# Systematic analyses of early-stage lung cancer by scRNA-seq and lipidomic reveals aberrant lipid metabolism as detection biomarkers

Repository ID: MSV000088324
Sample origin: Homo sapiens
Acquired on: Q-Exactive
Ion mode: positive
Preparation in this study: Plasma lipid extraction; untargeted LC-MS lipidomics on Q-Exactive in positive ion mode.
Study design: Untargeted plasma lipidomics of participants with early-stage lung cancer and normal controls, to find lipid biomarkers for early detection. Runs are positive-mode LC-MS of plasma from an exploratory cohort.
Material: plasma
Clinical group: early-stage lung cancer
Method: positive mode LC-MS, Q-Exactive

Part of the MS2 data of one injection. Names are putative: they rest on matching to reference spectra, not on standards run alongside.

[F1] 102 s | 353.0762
dominant | 103.0759 [C5H11O2+], 127.0157 [C2H8O4P+]
major | 59.0500 [C3H7O+], 227.0680 [C7H16O6P+]
minor | 71.0499 [C4H7O+], 83.0498 [C5H7O+], 87.0447 [C4H7O2+], 175.1330 [C9H19O3+], 179.0470 [C6H12O4P+], 197.0576 [C6H14O5P+], 353.0763 [C9H23O10P2+ (precursor)]
Call: Likely formula C9H22O10P2 ([M+H]+, ion C9H23O10P2+).
Chance of each structure for C9H22O10P2 [M+H]+: COP(=O)(OC)OCC(CO)(CO)COP(=O)(OC)OC (in silico) 21%; none of these 79%

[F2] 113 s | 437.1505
dominant | 59.0612, 207.0919 [C14H11N2+], 235.0980
major | 180.0810 [C13H10N+], 190.0654 [C14H8N+], 206.0841 [C14H10N2+•]
minor | 153.0701 [C12H9+], 178.0778 [C14H10+•], 191.0719, 192.0682, 203.0586, 208.0949, 236.1009, 437.1450
Call: Formula C22H21ClN6O2, ion [M+H]+. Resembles Losartan carboxylic acid ([nH]1nnc(-c2ccccc2-c2ccc(Cn3c(CCCC)nc(Cl)c3C(=O)O)cc2)n1) but not peak for peak; possibly an isomer.

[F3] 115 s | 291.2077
dominant | 126.1280 [C8H16N+], 291.2071 [C17H27N2O2+ (precursor)]
major | 142.1229 [C8H16NO+]
minor | 69.0343 [C4H5O+], 100.0763 [C5H10NO+], 101.0602 [C5H9O2+], 124.1123 [C8H14N+], 127.1317, 170.1177 [C9H16NO2+]
Call: Likely formula C17H26N2O2 ([M+H]+, ion C17H27N2O2+).

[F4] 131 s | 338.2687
dominant | 338.2694 [C20H36NO3+ (precursor)]
major | 67.0550 [C5H7+], 81.0706 [C6H9+], 95.0861 [C7H11+], 100.1126 [C6H14N+], 296.2585 [C18H34NO2+]
minor | 69.0706 [C5H9+], 93.0703 [C7H9+], 109.1016 [C8H13+], 128.0529, 154.1230 [C9H16NO+], 172.1334 [C9H18NO2+], 278.2479 [C18H32NO+], 279.2315 [C18H31O2+]
Call: Ion formula C20H36NO3+; adduct and structure open.

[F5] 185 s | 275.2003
dominant | 275.2007 [C18H27O2+ (precursor)]
major | 59.0612, 91.0550 [C7H7+], 105.0704 [C8H9+], 119.0861 [C9H11+], 126.1279, 133.1017 [C10H13+], 147.1171 [C11H15+]
minor | 81.0704 [C6H9+], 95.0860 [C7H11+], 107.0860 [C8H11+], 141.0008, 145.1014 [C11H13+], 159.1174 [C12H15+]
Call: Ion formula C18H27O2+; adduct and structure open. Likely class: Fatty Acyls. May be an in-source fragment.

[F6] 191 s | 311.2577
dominant | 67.0550 [C5H7+], 81.0706 [C6H9+], 95.0861 [C7H11+], 103.0759 [C5H11O2+], 279.2320 [C18H31O2+]
major | 59.0500, 69.0707 [C5H9+], 71.0863 [C5H11+], 83.0862 [C6H11+], 85.0654 [C5H9O+], 109.1016 [C8H13+], 147.1172 [C11H15+], 311.2589 [C19H35O3+ (precursor)]
minor | 105.0703 [C8H9+]
Call: Level 3: related to FA 18:3 methyl ester, with +H2O (+18.0106 Da). Ion formula C19H35O3+. The link is tentative.

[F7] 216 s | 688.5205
dominant | 89.0604 [C4H9O2+], 133.0860 [C6H13O3+]
major | 59.0612, 671.4971 [C34H71O12+], 688.5191 [C34H74NO12+ (precursor)]
minor | 57.0707 [C4H9+], 71.0861 [C5H11+], 85.1019 [C6H13+], 91.0580, 91.9327, 104.1074, 177.1124 [C8H17O4+], 257.2480 [C16H33O2+], 503.3076 [C22H47O12+]
Call: Likely formula C34H70O12 ([M+NH4]+, ion C34H74NO12+). Likely class: Organooxygen compounds.
Chance of each structure for C34H70O12 [M+NH4]+: CCCCCCCCCCCCOCCOCCOCCOCCOCCOCCOCCOCCOCCOCCOCCO 45%; none of these 55%

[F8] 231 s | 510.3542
dominant | 198.0893 [C6H17NO4P+]
major | 86.0971 [C5H12N+], 139.0157 [C3H8O4P+], 510.3558 [C25H53NO7P+ (precursor)]
minor | 57.0708 [C4H9+], 60.0816 [C3H10N+], 71.0864 [C5H11+], 85.1019 [C6H13+], 104.1076 [C5H14NO+], 199.0932, 475.1962
trace | 95.0860 [C7H11+], 129.0551 [C6H9O3+], 184.0736
Call: Best ion formula, uncertain: C25H53NO7P+.
Chance of each structure for C25H53NO7P [M]+: CCCCCCCCCCCCCCCC(=O)OCC(O)COP(=O)(OC)OCC[N+](C)(C)C 33%; none of these 67%

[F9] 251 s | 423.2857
dominant | 88.1128 [C5H14N+]
major | 67.0551 [C5H7+], 69.0707 [C5H9+], 81.0706 [C6H9+], 95.0861 [C7H11+], 109.1017 [C8H13+], 245.2264 [C18H29+], 263.2369 [C18H31O+], 405.2768 [C23H37N2O4+]
minor | 83.0863 [C6H11+], 97.1018 [C7H13+], 121.1016 [C9H13+], 123.1172 [C9H15+], 337.2735
Call: Level 4: C23H38N2O5 | [M+H]+.

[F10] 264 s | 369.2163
dominant | 333.2401 [C19H34NaO3+]
major | 369.2176 [C19H35ClNaO3+ (precursor)]
minor | 83.0498 [C5H7O+], 91.9315, 334.2442
Call: Likely formula C19H35ClO3 ([M+Na]+, ion C19H35ClNaO3+).

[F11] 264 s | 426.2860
dominant | 67.0550 [C5H7+], 81.0706 [C6H9+], 95.0862 [C7H11+], 109.1016 [C8H13+], 245.2269 [C18H29+], 263.2370 [C18H31O+]
major | 69.0707 [C5H9+], 83.0863 [C6H11+], 88.1127, 97.1019 [C7H13+], 121.1017 [C9H13+], 264.2403, 407.2740, 408.2786 [C23H38NO5+]
Call: Best ion formula, uncertain: C23H40NO6+.

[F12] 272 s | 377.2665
dominant | 377.2668 [C21H38NaO4+ (precursor)]
minor | 89.0604, 195.1235
trace | 59.0611, 71.0860 [C5H11+], 73.0292 [C3H5O2+], 81.0704 [C6H9+], 91.9287, 91.9334, 107.0705 [C4H11O3+], 133.0865, 151.0972 [C6H15O4+], 329.3376, 337.2355 [C18H34NaO4+]
Call: [M+Na]+ of MG 18:2, C21H38O4. This ion alone may not settle the call.

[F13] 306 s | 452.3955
dominant | 89.0604, 435.3698 [C24H51O6+]
major | 59.0613, 133.0863, 174.1492 [C9H20NO2+], 239.1492 [C10H23O6+]
minor | 57.0708 [C4H9+], 71.0863 [C5H11+], 73.0291 [C3H5O2+], 85.1018 [C6H13+], 97.1016 [C7H13+], 155.0706 [C8H11O3+], 177.1125, 436.3736
Call: Ion formula C24H54NO6+; adduct and structure open. Likely class: Organooxygen compounds.

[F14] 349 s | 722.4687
dominant | 109.0289 [C6H5O2+]
major | 127.0392 [C6H7O3+], 169.0497 [C8H9O4+]
minor | 59.0613, 71.0862 [C5H11+], 81.0341 [C5H5O+], 85.1018 [C6H13+], 91.9299, 95.0860 [C7H11+], 97.0290 [C5H5O2+], 155.1432 [C10H19O+], 183.1741 [C12H23O+], 583.3856
trace | 57.0707 [C4H9+]
Call: Likely formula C36H64O13 ([M+NH4]+, ion C36H68NO13+). Likely class: Saccharolipids.
Chance of each structure for C36H64O13 [M+NH4]+: CCCCCCCCCCCC(=O)OC1C(OCC(O)C(O)CO)OC(COC(C)=O)C(OC(C)=O)C1OC(=O)CCCCCCCCC 30%; CCCCCCCCCCCC(=O)OC1C(OC(C)=O)C(COC(C)=O)OC(OCC(O)C(O)CO)C1OC(=O)CCCCCCCCC (in silico) 7%; CCCCCCCCCCC(=O)OC1C(OCC(O)C(O)CO)OC(COC(C)=O)C(OC(C)=O)C1OC(=O)CCCCCCCCCC 3%; none of these 60%

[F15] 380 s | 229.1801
dominant | 71.0863 [C5H11+], 81.0706 [C6H9+], 85.1018 [C6H13+], 95.0862 [C7H11+], 160.0068, 229.1811 [C13H25O3+ (precursor)]
major | 57.0343 [C3H5O+], 57.0708 [C4H9+], 91.9306, 109.1017 [C8H13+], 141.9965, 142.9798, 155.1433 [C10H19O+], 201.0336
Call: Ion formula C13H25O3+; adduct and structure open. Likely class: Glycerolipids.

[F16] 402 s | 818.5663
dominant | 184.0738, 341.2368 [C22H31NO2+•], 460.2592 [C23H41O7P+•]
major | 192.9422 [C3NO7P+•], 323.2244 [C19H31O4+], 359.2474 [C22H33NO3+•]
minor | 86.0972 [C5H12N+], 125.0000 [C2H6O4P+], 194.9401, 341.3009, 342.2404, 397.2628, 461.2628, 818.5730 [C47H81NO8P+ (precursor)]
Call: Precursor ion composition C47H81NO8P+; no structure assigned.

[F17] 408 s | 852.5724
dominant | 86.0971 [C5H12N+], 184.0735, 669.5074
major | 852.5705 [C45H84NNaO10P+ (precursor)]
minor | 125.0004, 146.9817 [C2H5NaO4P+], 670.5089, 793.4991 [C42H75NaO10P+]
Call: Ion formula C45H84NNaO10P+; adduct and structure open. Likely class: Glycerophospholipids.

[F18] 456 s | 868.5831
dominant | 184.0736
major | 86.0971 [C5H12N+]
minor | 125.0004 [C2H6O4P+], 185.0770
trace | 91.9336
Call: Formula only (level 4): ion C51H83NO8P+; adduct uncertain.

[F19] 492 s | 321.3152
dominant | 321.3154 [C22H41O+ (precursor)]
major | 69.0706 [C5H9+], 81.0704 [C6H9+], 83.0860 [C6H11+], 95.0861 [C7H11+], 97.1017 [C7H13+], 111.1172 [C8H15+]
minor | 55.0550 [C4H7+], 57.0706 [C4H9+], 67.0549 [C5H7+], 71.0863 [C5H11+], 109.1016 [C8H13+], 135.1168 [C10H15+], 149.0239
Call: Ion formula C22H41O+; adduct and structure open. May be an in-source fragment.

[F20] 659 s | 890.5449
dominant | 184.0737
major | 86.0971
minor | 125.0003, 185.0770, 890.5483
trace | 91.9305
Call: Unknown.

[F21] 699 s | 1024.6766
dominant | 264.2689 [C18H34N+]
major | 184.0738, 520.5101
minor | 86.0972, 252.2695 [C17H34N+], 265.2732, 282.2796 [C18H36NO+], 521.5112, 1006.6614
trace | 91.9327
Call: Level 3: related to Hex2Cer 34:1;O2, with +C6H10O5 (+162.0528 Da). So [M+H]+ of C52H97NO18. The scaffold is a hypothesis.

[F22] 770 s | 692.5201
dominant | 57.0708 [C4H9+], 127.1120 [C8H15O+], 184.0739, 327.2535 [C19H35O4+], 531.3824 [C29H56O6P+]
major | 59.0613, 67.0550 [C5H7+], 81.0708 [C6H9+], 95.0864 [C7H11+], 109.1017 [C8H13+], 499.3567
minor | 83.0862 [C6H11+], 328.2570, 532.3850
Call: Lipid: PC 29:0 (C37H74NO8P, [M+H]+).

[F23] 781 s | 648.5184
dominant | 57.0707 [C4H9+], 327.2533 [C19H35O4+]
major | 91.0547 [C7H7+], 109.1019 [C8H13+], 127.1120 [C8H15O+], 201.1487 [C11H21O3+], 487.3741
minor | 67.0549 [C5H7+], 91.9277, 91.9339, 105.0701 [C8H9+], 119.0858 [C9H11+], 287.2378 [C20H31O+], 328.2569
Call: Best ion formula, uncertain: C39H70NO6+.

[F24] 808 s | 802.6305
dominant | 198.0893 [C6H17NO4P+]
major | 86.0971 [C5H12N+], 139.0157 [C3H8O4P+], 184.0737
minor | 60.0816 [C3H10N+], 185.0771, 802.6343 [C45H89NO8P+ (precursor)]
trace | 125.0002 [C2H6O4P+]
Call: Ion formula C45H89NO8P+; adduct and structure open. Likely class: Glycerophospholipids.
Chance of each structure for C45H89NO8P [M]+: CCCCCCCCC=CCCCCCCCC(=O)OC(COC(=O)CCCCCCCCCCCCCCCCC)COP(=O)(OC)OCC[N+](C)(C)C (in silico) 11%; none of these 89%

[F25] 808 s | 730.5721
dominant | 184.0738, 589.5566 [C39H73O3+]
major | 69.0707 [C5H9+], 83.0863 [C6H11+]
minor | 55.0551 [C4H7+], 57.0708 [C4H9+], 67.0551 [C5H7+], 71.0863 [C5H11+], 81.0707 [C6H9+], 86.0971 [C5H12N+], 95.0862 [C7H11+], 97.1019 [C7H13+], 111.1173 [C8H15+], 590.5604
Call: Best ion formula, uncertain: C41H81NO7P+.

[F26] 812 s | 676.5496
dominant | 355.2848 [C21H39O4+]
major | 57.0708 [C4H9+], 59.0613, 81.0705 [C6H9+], 91.0549 [C7H7+], 95.0861 [C7H11+]
minor | 67.0551 [C5H7+], 71.0863 [C5H11+], 84.9120, 105.0704 [C8H9+], 119.0856 [C9H11+], 127.1120 [C8H15O+], 287.2383 [C20H31O+], 487.3798 [C31H51O4+]
Call: [M+NH4]+ of TG 38:4, C41H70O6 (rule-based lipid annotation). Sum composition; the individual chains are not resolved.

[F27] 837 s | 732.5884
dominant | 71.0863 [C5H11+], 184.0736, 591.5717 [C39H75O3+]
major | 57.0708 [C4H9+], 85.1018 [C6H13+], 592.5756
minor | 57.0344 [C3H5O+], 59.0613, 81.0708 [C6H9+], 86.0971 [C5H12N+], 91.9290, 95.0860 [C7H11+], 125.0005 [C2H6O4P+], 367.3356 [C27H43+]
Call: Ion formula C41H83NO7P+; adduct and structure open. Likely class: Glycerophospholipids.

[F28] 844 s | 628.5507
dominant | 57.0708 [C4H9+], 71.0863 [C5H11+], 355.2847 [C21H39O4+], 439.3787 [C27H51O4+], 467.4102 [C29H55O4+]
major | 81.0707 [C6H9+], 85.1019 [C6H13+], 95.0862 [C7H11+], 109.1017 [C8H13+], 127.1121 [C8H15O+], 155.1433 [C10H19O+]
minor | 67.0551 [C5H7+], 83.0863 [C6H11+], 440.3821
Call: Level 3: TG 34:0 | C37H70O6 | [M+NH4]+. Sum composition; the individual chains are not resolved.

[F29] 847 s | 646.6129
dominant | 262.2531 [C18H32N+], 264.2687 [C18H34N+]
major | 628.6033 [C42H78NO2+]
minor | 81.0706 [C6H9+], 82.0659 [C5H8N+], 95.0860 [C7H11+], 250.2529 [C17H32N+], 252.2687 [C17H34N+], 263.2561, 265.2723, 280.2639 [C18H34NO+], 282.2796 [C18H36NO+], 610.5948 [C42H76NO+], 629.6064
Call: ceramide; Cer 42:3;O2; C42H79NO3; [M+H]+.

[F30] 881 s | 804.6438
dominant | 184.0736
major | 59.0613, 81.0706 [C6H9+], 88.1128 [C5H14N+], 95.0862 [C7H11+], 531.3818 [C29H56O6P+]
minor | 57.0708 [C4H9+], 67.0550 [C5H7+], 71.0863 [C5H11+], 86.0971 [C5H12N+], 109.1017 [C8H13+], 439.3792 [C27H51O4+], 467.4104 [C29H55O4+], 615.4766 [C35H68O6P+]
Call: Lipid: PC 37:0 (C45H90NO8P, [M+H]+).

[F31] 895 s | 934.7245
dominant | 67.0551 [C5H7+], 81.0706 [C6H9+], 93.0705 [C7H9+], 95.0862 [C7H11+]
major | 69.0707 [C5H9+], 79.0550 [C6H7+], 88.1127 [C5H14N+], 91.0549 [C7H7+], 107.0861 [C8H11+], 109.1018 [C8H13+], 121.1015 [C9H13+], 571.4725, 637.4598, 639.4763
Call: Precursor ion composition C51H100NO13+; no structure assigned.

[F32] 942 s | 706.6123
dominant | 369.3520 [C27H45+]
major | 81.0706 [C6H9+], 95.0861 [C7H11+], 109.1016 [C8H13+], 135.1170 [C10H15+], 147.1170 [C11H15+], 161.1326 [C12H17+]
minor | 83.0863 [C6H11+], 107.0859 [C8H11+], 119.0859 [C9H11+], 121.1018 [C9H13+], 133.1014 [C10H13+], 175.1484 [C13H19+], 370.3558
Call: [M+NH4]+ of CE 20:4;O, C47H76O3.

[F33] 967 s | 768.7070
dominant | 71.0863 [C5H11+], 95.0862 [C7H11+], 102.1283, 495.4417 [C31H59O4+], 523.4730 [C33H63O4+]
major | 57.0708 [C4H9+], 67.0550 [C5H7+], 81.0706 [C6H9+], 85.1018 [C6H13+], 88.1127, 109.1018 [C8H13+]
minor | 83.0863 [C6H11+], 496.4450, 551.5044 [C35H67O4+]
Call: Ion formula C47H94NO6+; adduct and structure open. Likely class: Glycerolipids.

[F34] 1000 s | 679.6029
dominant | 159.1170 [C12H15+], 367.3364 [C27H43+]
major | 81.0706 [C6H9+], 95.0861 [C7H11+], 105.0705 [C8H9+], 107.0860 [C8H11+], 109.1017 [C8H13+], 133.1014 [C10H13+], 145.1013 [C11H13+], 161.1326 [C12H17+], 399.3627 [C28H47O+], 679.6033 [C46H79O3+ (precursor)]
minor | 147.1169 [C11H15+], 173.1325 [C13H17+]
Call: Ion formula C46H79O3+; adduct and structure open. This ion alone may not settle the call.

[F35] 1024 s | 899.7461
dominant | 899.7473 [C55H104KO6+ (precursor)]
minor | 67.0550 [C5H7+], 81.0707 [C6H9+], 95.0862 [C7H11+], 601.5222 [C39H69O4+], 603.5304
trace | 69.0706 [C5H9+], 83.0862 [C6H11+], 91.9322, 93.0705 [C7H9+], 99.9737, 184.0733, 599.5077, 602.5263
Call: Best ion formula, uncertain: C55H104KO6+.
